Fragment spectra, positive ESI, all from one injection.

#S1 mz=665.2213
m=121.0282 h=73 = C7H5O2+
m=137.0592 h=31
m=167.0706 h=34
m=176.0443 h=36
m=177.0520 h=41 = C8H10NaO3+
m=217.0471 h=87 = C10H10NaO4+
m=219.0631 h=22
m=231.0629 h=69 = C11H12NaO4+
m=247.0573 h=33
m=248.0656 h=39
m=287.0874 h=31
m=371.1118 h=20
m=401.1202 h=124 = C19H22NaO8+
m=425.1205 h=135
m=440.0840 h=38
m=440.1444 h=999
m=441.1487 h=306
m=665.2185 h=427 = C33H38NaO13+ (precursor)
-> C33H38NaO13+; most likely C33H38O13 as [M+Na]+. No structure assigned. Class: Furanoid lignans. It comes off at 3.6 min.
Chance of each structure for C33H38O13 [M+Na]+: HDPP-syringaresinol, COc1cc(C(=O)C(CO)Oc2c(OC)cc(C3OCC4C(c5cc(OC)c(O)c(OC)c5)OCC34)cc2OC)cc(OC)c1O (in silico) (0.23); none of these (0.77)

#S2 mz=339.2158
m=71.0494 h=147 = C4H7O+
m=81.0702 h=113 = C6H9+
m=93.0701 h=130 = C7H9+
m=95.0854 h=152 = C7H11+
m=99.0804 h=184 = C6H11O+
m=105.0699 h=99 = C8H9+
m=107.0855 h=137 = C8H11+
m=109.1010 h=120 = C8H13+
m=121.1013 h=214 = C9H13+
m=123.0803 h=177 = C8H11O+
m=127.0754 h=264 = C7H11O2+
m=133.1012 h=132 = C10H13+
m=135.0807 h=113 = C9H11O+
m=145.1012 h=201 = C11H13+ loss of C8H18O5
m=147.1167 h=172 = C11H15+ loss of C8H16O5
m=149.0961 h=415 = C10H13O+ loss of C9H18O4
m=159.1170 h=122 = C12H15+ loss of C7H16O5
m=167.1069 h=263 = C10H15O2+ loss of C9H16O3
m=171.1169 h=168 = C13H15+ loss of C6H16O5
m=173.1323 h=137 = C13H17+ loss of C6H14O5
m=177.1278 h=153 = C12H17O+ loss of C7H14O4
m=183.1170 h=100 = C14H15+ loss of C5H16O5
m=187.1482 h=117 = C14H19+ loss of C5H12O5
m=205.1587 h=120 = C14H21O+ loss of C5H10O4
m=229.1950 h=187 = C17H25+ loss of C2H6O5
m=239.1801 h=126 = C18H23+ loss of CH8O5
m=257.1900 h=999 = C18H25O+ loss of CH6O4
m=258.1933 h=196
m=275.2002 h=651 = C18H27O2+ loss of CH2O2 + H2O
m=276.2034 h=138
m=285.1831 h=145 = C19H25O2+ loss of 3 H2O
m=303.1942 h=420 = C19H27O3+ loss of 2 H2O
m=305.1748 h=139 = C18H25O4+ loss of CH6O
m=307.0955 h=131
m=321.2056 h=871 = C19H29O4+ loss of H2O
m=322.2093 h=228
-> Composition C19H31O5+; not identified further. It comes off at 3.7 min.

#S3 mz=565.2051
m=91.0544 h=91 = C7H7+
m=103.0543 h=65 = C8H7+
m=107.0492 h=129 = C7H7O+
m=121.0284 h=64 = C7H5O2+
m=121.0648 h=53 = C8H9O+
m=131.0491 h=112 = C9H7O+
m=133.0285 h=270 = C8H5O2+
m=137.0599 h=251 = C8H9O2+
m=149.0599 h=85 = C9H9O2+
m=151.0392 h=49 = C8H7O3+
m=151.0756 h=121 = C9H11O2+
m=153.0552 h=75 = C8H9O3+
m=161.0596 h=96 = C10H9O2+
m=163.0755 h=82 = C10H11O2+
m=165.0547 h=85 = C9H9O3+
m=167.0704 h=999 = C9H11O3+
m=168.0737 h=99
m=173.0596 h=70 = C11H9O2+
m=175.0752 h=91 = C11H11O2+
m=177.0550 h=51 = C10H9O3+
m=181.0497 h=261 = C9H9O4+
m=191.0704 h=330 = C11H11O3+
m=203.0700 h=92 = C12H11O3+
m=205.0863 h=59 = C12H13O3+
m=233.0815 h=50 = C13H13O4+
m=235.0963 h=94 = C13H15O4+
m=255.1021 h=70 = C16H15O3+
m=295.0958 h=54 = C18H15O4+
m=313.1068 h=51 = C18H17O5+
m=315.1223 h=94 = C18H19O5+
m=329.1017 h=108 = C18H17O6+
m=337.1072 h=141 = C20H17O5+
m=338.1104 h=50
m=355.1177 h=58 = C20H19O6+
m=369.1336 h=67 = C21H21O6+ loss of C10H12O4
m=565.2067 h=91 = C31H33O10+ (precursor)
-> Composition C31H33O10+; not identified further. It comes off at 3.7 min.

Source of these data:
Acquired on: Q Exactive
Study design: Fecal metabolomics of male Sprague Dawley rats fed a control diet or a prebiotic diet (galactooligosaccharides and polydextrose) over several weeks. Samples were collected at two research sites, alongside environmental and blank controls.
Material: bedding
Run type: medium control
Dataset: ONR RatStudy
MassIVE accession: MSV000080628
